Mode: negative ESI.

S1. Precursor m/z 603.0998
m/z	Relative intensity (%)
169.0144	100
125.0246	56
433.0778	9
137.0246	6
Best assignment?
Ion C27H23O16-, likely [M-H]- of C27H24O16; structure open. Likely class: Benzene and substituted derivatives. Estimated probability 0.99. CE 27.5.
Assigned peaks: 125.0246 C6H5O3- | 137.0246 C7H5O3- | 169.0144 C7H5O5- | 433.0778 C20H17O11- (loss of C7H6O5)
Structure candidates for C27H24O16 [M-H]-, most likely first: O=C(OCC1OC(OC(=O)c2cc(O)c(O)c(O)c2)C(OC(=O)c2cc(O)c(O)c(O)c2)C(O)C1O)c1ccc(O)cc1 (in silico), p=0.08 | O=C(OCC1OC(OC(=O)c2cc(O)c(O)c(O)c2)C(OC(=O)c2ccc(O)cc2)C(O)C1O)c1cc(O)c(O)c(O)c1 (in silico), p=0.06 | none of these, p=0.86

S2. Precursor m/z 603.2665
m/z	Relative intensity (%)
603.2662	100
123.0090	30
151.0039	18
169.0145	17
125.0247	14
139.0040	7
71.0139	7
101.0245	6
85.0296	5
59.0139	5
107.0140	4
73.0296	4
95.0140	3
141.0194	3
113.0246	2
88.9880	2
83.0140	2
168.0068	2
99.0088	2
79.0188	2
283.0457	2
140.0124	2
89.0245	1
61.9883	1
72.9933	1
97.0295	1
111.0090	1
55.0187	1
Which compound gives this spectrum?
Ion formula C28H43O14-; adduct and structure open. Estimated probability 0.96. CE 27.5.
Assigned peaks: 59.0139 C2H3O2- | 71.0139 C3H3O2- | 72.9933 C2HO3- | 73.0296 C3H5O2- | 79.0188 C5H3O- | 83.0140 C4H3O2- | 85.0296 C4H5O2- | 88.9880 C2HO4- | 89.0245 C3H5O3- | 95.0140 C5H3O2- | 97.0295 C5H5O2- | 99.0088 C4H3O3- | 101.0245 C4H5O3- | 111.0090 C5H3O3- | 113.0246 C5H5O3- | 125.0247 C6H5O3- | 141.0194 C6H5O4- | 169.0145 C7H5O5- | 283.0457 C12H11O8- | 603.2662 C28H43O14- precursor

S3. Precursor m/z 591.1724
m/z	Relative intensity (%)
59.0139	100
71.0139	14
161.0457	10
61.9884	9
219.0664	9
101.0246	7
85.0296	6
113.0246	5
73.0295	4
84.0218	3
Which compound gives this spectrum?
Ion formula C28H31O14-; adduct and structure open. Estimated probability 0.95. CE 27.5.
Assigned peaks: 59.0139 C2H3O2- | 71.0139 C3H3O2- | 85.0296 C4H5O2- | 101.0246 C4H5O3- | 113.0246 C5H5O3- | 161.0457 C6H9O5- | 219.0664 C12H11O4-

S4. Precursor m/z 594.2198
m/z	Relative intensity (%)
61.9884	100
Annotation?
Precursor ion composition C28H36NO13-; no structure assigned. CE 27.5.

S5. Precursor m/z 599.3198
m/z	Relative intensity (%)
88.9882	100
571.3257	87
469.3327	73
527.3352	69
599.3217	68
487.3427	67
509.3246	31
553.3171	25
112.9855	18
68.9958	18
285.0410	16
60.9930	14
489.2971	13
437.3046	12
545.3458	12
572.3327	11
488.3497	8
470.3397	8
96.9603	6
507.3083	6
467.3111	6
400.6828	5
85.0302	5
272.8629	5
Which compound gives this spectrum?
Unassigned. CE 27.5.

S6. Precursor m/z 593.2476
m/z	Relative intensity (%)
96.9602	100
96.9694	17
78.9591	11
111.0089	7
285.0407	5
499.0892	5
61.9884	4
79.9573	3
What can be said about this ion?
No annotation. CE 27.5.

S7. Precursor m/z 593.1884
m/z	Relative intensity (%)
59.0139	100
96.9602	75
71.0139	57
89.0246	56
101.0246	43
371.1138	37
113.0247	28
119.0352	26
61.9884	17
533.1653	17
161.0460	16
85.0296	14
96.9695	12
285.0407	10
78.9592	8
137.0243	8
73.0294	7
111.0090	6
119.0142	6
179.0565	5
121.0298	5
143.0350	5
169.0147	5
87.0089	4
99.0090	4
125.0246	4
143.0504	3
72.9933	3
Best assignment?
Ion formula C28H33O14-; adduct and structure open. Estimated probability 0.97. CE 27.5.
Assigned peaks: 59.0139 C2H3O2- | 71.0139 C3H3O2- | 73.0294 C3H5O2- | 85.0296 C4H5O2- | 87.0089 C3H3O3- | 89.0246 C3H5O3- | 101.0246 C4H5O3- | 111.0090 C5H3O3- | 113.0247 C5H5O3- | 119.0352 C4H7O4- | 121.0298 C7H5O2- | 137.0243 C7H5O3- | 143.0350 C6H7O4- | 161.0460 C6H9O5- | 169.0147 C7H5O5- | 179.0565 C6H11O6- | 285.0407 C15H9O6- | 371.1138 C20H19O7-

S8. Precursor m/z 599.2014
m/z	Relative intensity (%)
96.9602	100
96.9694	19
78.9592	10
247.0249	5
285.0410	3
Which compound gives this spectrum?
No annotation. CE 27.5.

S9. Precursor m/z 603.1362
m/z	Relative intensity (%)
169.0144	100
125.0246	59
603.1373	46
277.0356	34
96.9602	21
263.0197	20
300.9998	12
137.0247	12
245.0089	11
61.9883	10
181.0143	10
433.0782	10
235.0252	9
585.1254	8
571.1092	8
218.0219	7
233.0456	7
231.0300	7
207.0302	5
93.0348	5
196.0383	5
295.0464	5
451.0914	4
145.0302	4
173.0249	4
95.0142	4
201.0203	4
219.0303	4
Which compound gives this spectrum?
Ion formula C28H27O15-; adduct and structure open. Estimated probability 0.91. CE 27.5.
Assigned peaks: 93.0348 C6H5O- | 125.0246 C6H5O3- | 137.0247 C7H5O3- | 145.0302 C9H5O2- | 169.0144 C7H5O5- | 181.0143 C8H5O5- | 207.0302 C10H7O5- | 231.0300 C12H7O5- | 233.0456 C12H9O5- | 235.0252 C11H7O6- | 263.0197 C12H7O7- | 277.0356 C13H9O7- | 295.0464 C13H11O8- | 433.0782 C20H17O11- (loss of C8H10O4) | 571.1092 C27H23O14- (loss of CH4O) | 585.1254 C28H25O14- (loss of H2O) | 603.1373 C28H27O15- precursor

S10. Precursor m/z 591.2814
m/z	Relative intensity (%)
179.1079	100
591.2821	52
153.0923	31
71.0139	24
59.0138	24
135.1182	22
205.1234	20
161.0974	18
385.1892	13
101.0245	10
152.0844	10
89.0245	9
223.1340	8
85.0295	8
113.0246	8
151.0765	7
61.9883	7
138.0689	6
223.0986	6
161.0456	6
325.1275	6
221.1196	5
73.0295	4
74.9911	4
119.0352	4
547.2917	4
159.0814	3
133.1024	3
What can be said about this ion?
Ion C31H43O11-, likely [M-H]- of C31H44O11; structure open. Estimated probability 0.97. CE 27.5.
Assigned peaks: 59.0138 C2H3O2- | 71.0139 C3H3O2- | 73.0295 C3H5O2- | 85.0295 C4H5O2- | 89.0245 C3H5O3- | 101.0245 C4H5O3- | 113.0246 C5H5O3- | 119.0352 C4H7O4- | 135.1182 C10H15- | 151.0765 C9H11O2- | 153.0923 C9H13O2- | 161.0456 C6H9O5- | 161.0974 C11H13O- | 179.1079 C11H15O2- | 205.1234 C13H17O2- | 221.1196 C13H17O3- | 223.0986 C12H15O4- | 223.1340 C13H19O3- | 547.2917 C30H43O9- (loss of CO2) | 591.2821 C31H43O11- precursor

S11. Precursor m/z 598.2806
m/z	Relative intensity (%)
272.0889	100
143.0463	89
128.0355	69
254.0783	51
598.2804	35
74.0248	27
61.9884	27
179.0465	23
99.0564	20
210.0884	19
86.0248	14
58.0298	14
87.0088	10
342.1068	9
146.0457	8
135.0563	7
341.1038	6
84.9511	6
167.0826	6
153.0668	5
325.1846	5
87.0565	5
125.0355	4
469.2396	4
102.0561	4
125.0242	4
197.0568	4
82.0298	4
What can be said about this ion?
Level 3: related to the [M-H]- ion of 14,15-LTC4 (LMFA03020031), CCCCCC(O)C(C=CC=CC=CCC=CCCCC(=O)O)SCC(N=C(O)CCC(N)C(=O)O)C(O)=NCC(=O)O, with -C2H2 (-26.0157 Da). That gives C28H45N3O9S ([M-H]-). Most simply C2H2 fewer, position undetermined. The scaffold is a hypothesis. CE 27.5.
Assigned peaks: 58.0298 C2H4NO- | 74.0248 C2H4NO2- | 86.0248 C3H4NO2- | 87.0565 C3H7N2O- | 99.0564 C4H7N2O- | 102.0561 C4H8NO2- | 125.0355 C5H5N2O2- | 128.0355 C5H6NO3- | 135.0563 C7H7N2O- | 143.0463 C5H7N2O3- | 146.0457 C5H8NO4- | 153.0668 C7H9N2O2- | 167.0826 C8H11N2O2- | 179.0465 C8H7N2O3- | 197.0568 C8H9N2O4- | 210.0884 C9H12N3O3- | 254.0783 C10H12N3O5- | 272.0889 C10H14N3O6- | 325.1846 C18H29O3S- | 469.2396 C23H37N2O6S- (loss of C5H7NO3) | 598.2804 C28H44N3O9S- precursor

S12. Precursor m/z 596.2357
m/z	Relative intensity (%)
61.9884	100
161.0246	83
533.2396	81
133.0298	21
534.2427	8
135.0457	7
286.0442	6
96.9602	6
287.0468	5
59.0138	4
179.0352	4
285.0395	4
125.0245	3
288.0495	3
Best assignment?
No annotation. CE 27.5.

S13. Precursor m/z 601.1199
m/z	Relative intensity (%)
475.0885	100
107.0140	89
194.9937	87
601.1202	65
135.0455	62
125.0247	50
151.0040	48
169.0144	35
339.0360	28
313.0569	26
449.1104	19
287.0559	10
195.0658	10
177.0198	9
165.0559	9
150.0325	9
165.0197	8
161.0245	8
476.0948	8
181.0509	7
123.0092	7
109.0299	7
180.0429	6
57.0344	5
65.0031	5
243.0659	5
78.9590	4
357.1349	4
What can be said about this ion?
Ion C28H25O15-, likely [M-H]- of C28H26O15; structure open. Estimated probability 1.00. CE 27.5.
Assigned peaks: 57.0344 C3H5O- | 65.0031 C4HO- | 109.0299 C6H5O2- | 125.0247 C6H5O3- | 135.0455 C8H7O2- | 161.0245 C9H5O3- | 165.0197 C8H5O4- | 165.0559 C9H9O3- | 169.0144 C7H5O5- | 177.0198 C9H5O4- | 181.0509 C9H9O4- | 195.0658 C10H11O4- | 243.0659 C14H11O4- | 287.0559 C15H11O6- | 313.0569 C13H13O9- | 339.0360 C14H11O10- | 449.1104 C21H21O11- (loss of C7H4O4) | 475.0885 C22H19O12- (loss of C6H6O3) | 601.1202 C28H25O15- precursor

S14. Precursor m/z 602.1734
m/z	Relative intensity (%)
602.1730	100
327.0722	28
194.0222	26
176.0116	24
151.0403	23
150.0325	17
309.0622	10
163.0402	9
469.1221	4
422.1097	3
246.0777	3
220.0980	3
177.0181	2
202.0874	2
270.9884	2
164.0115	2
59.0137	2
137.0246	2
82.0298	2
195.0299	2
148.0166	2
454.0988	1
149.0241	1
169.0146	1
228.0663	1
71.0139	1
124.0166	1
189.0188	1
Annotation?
Level 4: C25H33NO16 | [M-H]-. CE 27.5.
Assigned peaks: 59.0137 C2H3O2- | 71.0139 C3H3O2- | 82.0298 C4H4NO- | 137.0246 C7H5O3- | 149.0241 C8H5O3- | 150.0325 C8H6O3-• | 151.0403 C8H7O3- | 163.0402 C9H7O3- | 169.0146 C7H5O5- | 194.0222 C9H6O5-• | 195.0299 C9H7O5- | 202.0874 C12H12NO2- | 220.0980 C12H14NO3- | 228.0663 C13H10NO3- | 246.0777 C13H12NO4- | 309.0622 C14H13O8- | 327.0722 C14H15O9- | 422.1097 C19H20NO10- (loss of C6H12O6) | 454.0988 C19H20NO12- (loss of C6H12O4) | 469.1221 C17H25O15- (loss of C8H7NO) | 602.1730 C25H32NO16- precursor

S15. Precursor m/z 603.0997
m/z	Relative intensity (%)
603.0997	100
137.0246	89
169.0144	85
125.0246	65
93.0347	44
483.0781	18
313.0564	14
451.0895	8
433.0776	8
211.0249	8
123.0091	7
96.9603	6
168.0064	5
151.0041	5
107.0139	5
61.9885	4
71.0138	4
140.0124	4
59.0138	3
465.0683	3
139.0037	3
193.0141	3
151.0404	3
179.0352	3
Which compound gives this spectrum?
Ion C27H23O16-, likely [M-H]- of C27H24O16; structure open. Likely class: Benzene and substituted derivatives. Estimated probability 0.98. CE 27.5.
Assigned peaks: 93.0347 C6H5O- | 125.0246 C6H5O3- | 137.0246 C7H5O3- | 169.0144 C7H5O5- | 211.0249 C9H7O6- | 313.0564 C13H13O9- | 433.0776 C20H17O11- (loss of C7H6O5) | 451.0895 C20H19O12- (loss of C7H4O4) | 483.0781 C20H19O14- (loss of C7H4O2) | 603.0997 C27H23O16- precursor
Structure candidates for C27H24O16 [M-H]-, most likely first: O=C(OCC1OC(OC(=O)c2cc(O)c(O)c(O)c2)C(OC(=O)c2cc(O)c(O)c(O)c2)C(O)C1O)c1ccc(O)cc1 (in silico), p=0.08 | O=C(OCC1OC(OC(=O)c2cc(O)c(O)c(O)c2)C(OC(=O)c2ccc(O)cc2)C(O)C1O)c1cc(O)c(O)c(O)c1 (in silico), p=0.06 | none of these, p=0.86

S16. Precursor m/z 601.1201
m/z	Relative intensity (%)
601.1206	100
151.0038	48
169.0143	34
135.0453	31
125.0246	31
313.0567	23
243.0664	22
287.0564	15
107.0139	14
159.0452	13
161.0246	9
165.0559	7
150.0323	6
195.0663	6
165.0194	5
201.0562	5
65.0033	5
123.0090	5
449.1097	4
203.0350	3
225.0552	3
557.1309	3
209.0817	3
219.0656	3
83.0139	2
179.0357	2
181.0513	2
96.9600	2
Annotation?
Ion formula C28H25O15-; adduct and structure open. Estimated probability 1.00. CE 27.5.
Assigned peaks: 65.0033 C4HO- | 83.0139 C4H3O2- | 125.0246 C6H5O3- | 135.0453 C8H7O2- | 150.0323 C8H6O3-• | 159.0452 C10H7O2- | 161.0246 C9H5O3- | 165.0194 C8H5O4- | 165.0559 C9H9O3- | 169.0143 C7H5O5- | 179.0357 C9H7O4- | 181.0513 C9H9O4- | 195.0663 C10H11O4- | 201.0562 C12H9O3- | 203.0350 C11H7O4- | 209.0817 C11H13O4- | 225.0552 C14H9O3- | 243.0664 C14H11O4- | 287.0564 C15H11O6- | 313.0567 C13H13O9- | 449.1097 C21H21O11- (loss of C7H4O4) | 557.1309 C27H25O13- (loss of CO2) | 601.1206 C28H25O15- precursor

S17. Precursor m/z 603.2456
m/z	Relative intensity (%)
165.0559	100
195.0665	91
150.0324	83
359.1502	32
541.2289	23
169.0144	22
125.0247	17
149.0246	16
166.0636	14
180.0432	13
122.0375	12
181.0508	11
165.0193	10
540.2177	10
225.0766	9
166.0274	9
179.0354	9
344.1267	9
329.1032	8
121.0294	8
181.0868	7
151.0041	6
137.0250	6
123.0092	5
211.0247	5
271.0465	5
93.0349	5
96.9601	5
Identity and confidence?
Ion C31H39O12-, likely [M-H]- of C31H40O12; structure open. Likely class: Dibenzylbutane lignans. Estimated probability 0.96. CE 27.5.
Assigned peaks: 93.0349 C6H5O- | 121.0294 C7H5O2- | 122.0375 C7H6O2-• | 125.0247 C6H5O3- | 137.0250 C7H5O3- | 149.0246 C8H5O3- | 150.0324 C8H6O3-• | 165.0193 C8H5O4- | 165.0559 C9H9O3- | 166.0636 C9H10O3-• | 169.0144 C7H5O5- | 179.0354 C9H7O4- | 180.0432 C9H8O4-• | 181.0508 C9H9O4- | 181.0868 C10H13O3- | 195.0665 C10H11O4- | 211.0247 C9H7O6- | 225.0766 C11H13O5- | 271.0465 C11H11O8- | 329.1032 C18H17O6- | 359.1502 C20H23O6-
Structure candidates for C31H40O12 [M-H]-, most likely first: COc1cc(C(O)C(CO)Oc2ccc(C(O)C(CO)Oc3c(OC)cc(CCCO)cc3OC)cc2OC)ccc1O, p=0.18 | COc1cc(C(O)C(CO)Oc2c(OC)cc(C(O)C(CO)Oc3ccc(CCCO)cc3OC)cc2OC)ccc1O (in silico), p=0.11 | none of these, p=0.71

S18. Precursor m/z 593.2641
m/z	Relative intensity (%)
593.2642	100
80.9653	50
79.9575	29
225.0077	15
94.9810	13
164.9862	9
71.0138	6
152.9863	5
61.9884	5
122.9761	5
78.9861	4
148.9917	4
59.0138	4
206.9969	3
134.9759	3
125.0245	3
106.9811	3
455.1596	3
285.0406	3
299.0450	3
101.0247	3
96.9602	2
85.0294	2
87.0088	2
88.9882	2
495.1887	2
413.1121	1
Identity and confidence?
Ion C27H45O12S-, likely [M-H]- of C27H46O12S; structure open. Estimated probability 0.96. CE 27.5.
Assigned peaks: 59.0138 C2H3O2- | 71.0138 C3H3O2- | 78.9861 CH3O2S- | 80.9653 HO3S- | 85.0294 C4H5O2- | 94.9810 CH3O3S- | 96.9602 HO4S- | 101.0247 C4H5O3- | 106.9811 C2H3O3S- | 122.9761 C2H3O4S- | 125.0245 C6H5O3- | 134.9759 C3H3O4S- | 148.9917 C4H5O4S- | 152.9863 C3H5O5S- | 164.9862 C4H5O5S- | 206.9969 C6H7O6S- | 225.0077 C6H9O7S- | 285.0406 C15H9O6- | 299.0450 C9H15O9S- | 455.1596 C18H31O11S- (loss of C9H14O) | 593.2642 C27H45O12S- precursor

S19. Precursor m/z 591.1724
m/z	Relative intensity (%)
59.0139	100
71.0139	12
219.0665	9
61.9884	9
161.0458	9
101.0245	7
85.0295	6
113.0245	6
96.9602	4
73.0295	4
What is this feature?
Ion formula C28H31O14-; adduct and structure open. Estimated probability 0.95. CE 27.5.
Assigned peaks: 59.0139 C2H3O2- | 71.0139 C3H3O2- | 85.0295 C4H5O2- | 101.0245 C4H5O3- | 113.0245 C5H5O3- | 161.0458 C6H9O5- | 219.0665 C12H11O4-

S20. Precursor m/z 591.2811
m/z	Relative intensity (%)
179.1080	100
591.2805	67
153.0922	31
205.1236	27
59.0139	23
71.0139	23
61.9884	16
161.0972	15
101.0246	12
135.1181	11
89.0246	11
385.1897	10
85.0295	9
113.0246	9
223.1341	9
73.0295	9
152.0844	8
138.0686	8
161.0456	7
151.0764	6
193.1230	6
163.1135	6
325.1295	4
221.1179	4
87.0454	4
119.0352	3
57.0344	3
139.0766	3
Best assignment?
Ion formula C31H43O11-; adduct and structure open. Estimated probability 0.97. CE 27.5.
Assigned peaks: 59.0139 C2H3O2- | 71.0139 C3H3O2- | 73.0295 C3H5O2- | 85.0295 C4H5O2- | 89.0246 C3H5O3- | 101.0246 C4H5O3- | 113.0246 C5H5O3- | 135.1181 C10H15- | 151.0764 C9H11O2- | 153.0922 C9H13O2- | 161.0456 C6H9O5- | 161.0972 C11H13O- | 163.1135 C11H15O- | 179.1080 C11H15O2- | 193.1230 C12H17O2- | 205.1236 C13H17O2- | 223.1341 C13H19O3- | 591.2805 C31H43O11- precursor

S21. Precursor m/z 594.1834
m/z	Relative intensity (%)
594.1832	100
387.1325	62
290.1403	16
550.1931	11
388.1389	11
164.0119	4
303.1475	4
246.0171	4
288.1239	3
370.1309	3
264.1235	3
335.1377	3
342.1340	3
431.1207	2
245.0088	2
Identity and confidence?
Unassigned. CE 27.5.

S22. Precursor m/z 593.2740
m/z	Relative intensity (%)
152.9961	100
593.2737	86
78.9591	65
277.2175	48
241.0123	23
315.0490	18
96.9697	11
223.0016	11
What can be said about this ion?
Fragments are those of a lysophosphatidylinositol. Mass fits LPI 18:3, C27H47O12P, as [M-H]-. CE 27.5.
Assigned peaks: 78.9591 O3P- | 96.9697 H2O4P- | 152.9961 C3H6O5P- | 223.0016 C6H8O7P- | 241.0123 C6H10O8P- | 277.2175 C18H29O2- | 315.0490 C9H16O10P- | 593.2737 C27H46O12P- precursor

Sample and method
Study organism: Punica granatum
Acquired on: Q Exactive
Project: Reference metabolome of Punica granatum, several tissues, redundant spectra removed
